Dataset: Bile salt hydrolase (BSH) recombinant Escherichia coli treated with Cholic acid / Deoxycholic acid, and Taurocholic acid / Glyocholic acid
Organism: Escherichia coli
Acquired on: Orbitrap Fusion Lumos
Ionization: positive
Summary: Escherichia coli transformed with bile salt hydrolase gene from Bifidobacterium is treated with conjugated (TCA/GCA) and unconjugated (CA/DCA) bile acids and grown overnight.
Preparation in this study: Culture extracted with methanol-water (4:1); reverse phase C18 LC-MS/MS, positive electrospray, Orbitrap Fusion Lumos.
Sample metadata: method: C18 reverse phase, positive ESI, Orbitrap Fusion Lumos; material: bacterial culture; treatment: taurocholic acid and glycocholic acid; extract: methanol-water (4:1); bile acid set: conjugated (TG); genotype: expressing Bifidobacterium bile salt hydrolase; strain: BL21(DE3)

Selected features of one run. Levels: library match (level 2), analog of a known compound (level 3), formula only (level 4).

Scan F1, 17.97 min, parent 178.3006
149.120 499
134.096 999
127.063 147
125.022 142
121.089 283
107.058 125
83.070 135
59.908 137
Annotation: No confident match or formula.

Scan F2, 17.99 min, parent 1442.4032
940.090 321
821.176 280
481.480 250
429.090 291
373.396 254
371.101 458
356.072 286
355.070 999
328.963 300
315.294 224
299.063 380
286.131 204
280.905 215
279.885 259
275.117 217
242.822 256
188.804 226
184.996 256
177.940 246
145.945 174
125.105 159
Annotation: Not annotated.

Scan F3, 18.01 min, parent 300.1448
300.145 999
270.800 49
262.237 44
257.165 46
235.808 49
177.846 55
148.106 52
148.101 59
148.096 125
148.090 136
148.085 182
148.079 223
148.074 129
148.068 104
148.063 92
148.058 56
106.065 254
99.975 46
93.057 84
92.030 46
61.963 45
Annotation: Not annotated.

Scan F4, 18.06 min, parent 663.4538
663.454 381 precursor
640.131 39
607.391 419 C38H56O4P+ (loss of C4H8)
551.329 384 C34H48O4P+ (loss of C8H16)
495.266 999 C30H40O4P+ (loss of C12H24)
495.239 51
459.275 38
452.360 34
439.203 268 C26H32O4P+
409.691 37
386.234 35
383.141 100 C22H24O4P+
332.382 38
327.078 274
264.911 36
213.148 38
187.145 37
127.843 34
Annotation: Level 3: C42H63O4P | [M+H]+ | Tris(2,4-di-tert-butylphenyl)phosphate or isomer | CC(C)(C)c1ccc(OP(=O)(Oc2ccc(C(C)(C)C)cc2C(C)(C)C)Oc2ccc(C(C)(C)C)cc2C(C)(C)C)c(C(C)(C)C)c1. Belongs to Organic phosphoric acids and derivatives.

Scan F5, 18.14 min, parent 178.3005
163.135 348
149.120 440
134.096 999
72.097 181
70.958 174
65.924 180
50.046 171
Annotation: Unknown.

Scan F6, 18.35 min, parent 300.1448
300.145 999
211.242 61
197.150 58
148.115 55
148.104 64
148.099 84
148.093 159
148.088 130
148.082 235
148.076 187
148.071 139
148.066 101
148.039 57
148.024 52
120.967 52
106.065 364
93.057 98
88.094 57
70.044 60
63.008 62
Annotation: Not annotated.

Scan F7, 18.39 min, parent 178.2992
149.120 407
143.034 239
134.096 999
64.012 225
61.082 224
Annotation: Unassigned.

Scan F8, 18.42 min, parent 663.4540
663.454 883 precursor
646.329 75
607.391 924 C38H56O4P+ (loss of C4H8)
551.329 717 C34H48O4P+ (loss of C8H16)
548.325 77
495.266 999 C30H40O4P+ (loss of C12H24)
448.712 82
439.203 434 C26H32O4P+
383.141 164 C22H24O4P+
327.078 477
175.146 102
142.919 79
128.842 75
94.945 71
Annotation: [M+H]+ of C42H63O4P. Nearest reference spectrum Tris(2,4-di-tert-butylphenyl)phosphate, CC(C)(C)c1ccc(OP(=O)(Oc2ccc(C(C)(C)C)cc2C(C)(C)C)Oc2ccc(C(C)(C)C)cc2C(C)(C)C)c(C(C)(C)C)c1; the fit is partial, so an isomer is as likely. Compound class: Organic phosphoric acids and derivatives.

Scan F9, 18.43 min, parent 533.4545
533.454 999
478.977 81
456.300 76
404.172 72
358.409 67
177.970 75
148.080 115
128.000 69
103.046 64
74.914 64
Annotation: No confident match or formula.

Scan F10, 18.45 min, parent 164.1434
164.143 999 precursor
149.120 90 C10H15N+•
135.104 115 C9H13N+•
134.096 167 C9H12N+ (loss of C2H6)
121.088 142 C8H11N+•
120.081 76 C8H10N+ (loss of C3H8)
88.091 30
85.984 30
77.057 28
Annotation: Ion C11H18N+, likely [M+H]+ of C11H17N; structure open. Likely class: Pyridines and derivatives. Estimated probability 0.95.

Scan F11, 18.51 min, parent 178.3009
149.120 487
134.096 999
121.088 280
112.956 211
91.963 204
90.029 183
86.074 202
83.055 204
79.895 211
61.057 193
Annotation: Unknown.

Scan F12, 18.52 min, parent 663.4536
663.454 541 precursor
607.391 545 C38H56O4P+ (loss of C4H8)
582.514 37
551.329 463 C34H48O4P+ (loss of C8H16)
495.266 999 C30H40O4P+ (loss of C12H24)
459.205 33
439.203 246 C26H32O4P+
430.801 34
419.266 33
404.802 35
383.141 158 C22H24O4P+
376.803 30
327.078 282
238.211 33
202.944 39
200.229 33
165.933 33
157.854 35
145.844 35
Annotation: Formula C42H63O4P, ion [M+H]+. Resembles Tris(2,4-di-tert-butylphenyl)phosphate (c1(C(C)(C)C)cc(C(C)(C)C)ccc1OP(=O)(Oc1ccc(C(C)(C)C)cc1C(C)(C)C)Oc1ccc(C(C)(C)C)cc1C(C)(C)C) but not peak for peak; possibly an isomer. Class: Organic phosphoric acids and derivatives.

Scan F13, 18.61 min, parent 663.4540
663.454 571 precursor
610.024 57
607.392 585 C38H56O4P+ (loss of C4H8)
589.187 49
551.329 446 C34H48O4P+ (loss of C8H16)
549.663 56
505.942 43
495.266 999 C30H40O4P+ (loss of C12H24)
439.204 365 C26H32O4P+
383.141 151 C22H24O4P+
354.223 54
327.078 390
225.801 42
187.845 52
170.181 42
163.105 42
156.144 47
107.029 45
85.026 44
Annotation: C42H63O4P, [M+H]+: Tris(2,4-di-tert-butylphenyl)phosphate or an isomer (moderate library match). CC(C)(C)c1ccc(OP(=O)(Oc2ccc(C(C)(C)C)cc2C(C)(C)C)Oc2ccc(C(C)(C)C)cc2C(C)(C)C)c(C(C)(C)C)c1. Compound class: Organic phosphoric acids and derivatives.

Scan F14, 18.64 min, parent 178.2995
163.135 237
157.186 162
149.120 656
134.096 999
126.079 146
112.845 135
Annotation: Unassigned.

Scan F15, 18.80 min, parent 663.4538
663.454 274 precursor
607.392 357 C38H56O4P+ (loss of C4H8)
551.329 315 C34H48O4P+ (loss of C8H16)
495.266 999 C30H40O4P+ (loss of C12H24)
439.203 267 C26H32O4P+
392.264 36
387.333 45
383.141 68 C22H24O4P+
327.078 180
315.906 34
305.102 34
274.810 38
239.064 32
213.755 36
208.804 33
Annotation: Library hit: Tris(2,4-di-tert-butylphenyl)phosphate; C42H63O4P; [M+H]+; CC(C)(C)c1ccc(OP(=O)(Oc2ccc(C(C)(C)C)cc2C(C)(C)C)Oc2ccc(C(C)(C)C)cc2C(C)(C)C)c(C(C)(C)C)c1. Isomers are not excluded. Compound class: Organic acids and derivatives / Organic phosphoric acids and derivatives.

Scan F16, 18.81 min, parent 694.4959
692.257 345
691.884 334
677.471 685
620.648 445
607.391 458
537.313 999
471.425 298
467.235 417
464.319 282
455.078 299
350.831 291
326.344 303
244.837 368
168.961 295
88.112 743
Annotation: Unknown.

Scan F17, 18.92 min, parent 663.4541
663.454 535 precursor
607.391 641 C38H56O4P+ (loss of C4H8)
551.329 445 C34H48O4P+ (loss of C8H16)
495.266 999 C30H40O4P+ (loss of C12H24)
439.203 198 C26H32O4P+
383.141 140 C22H24O4P+
327.078 303
304.186 50
296.886 53
243.897 60
227.083 57
120.112 51
94.989 54
Annotation: Level 3: C42H63O4P | [M+H]+ | Tris(2,4-di-tert-butylphenyl)phosphate or isomer | CC(C)(C)c1ccc(OP(=O)(Oc2ccc(C(C)(C)C)cc2C(C)(C)C)Oc2ccc(C(C)(C)C)cc2C(C)(C)C)c(C(C)(C)C)c1. Compound class: Organic phosphoric acids and derivatives.

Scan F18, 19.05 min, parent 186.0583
186.058 999 precursor
168.048 116 C8H10NOS+ (loss of H2O)
106.065 531 C7H8N+ (loss of CH4O2S)
93.057 325 C6H7N+•
92.049 14
Annotation: Ion C8H12NO2S+, likely [M+H]+ of C8H11NO2S; structure open. Likely class: Pyridines and derivatives. Estimated probability 0.80.
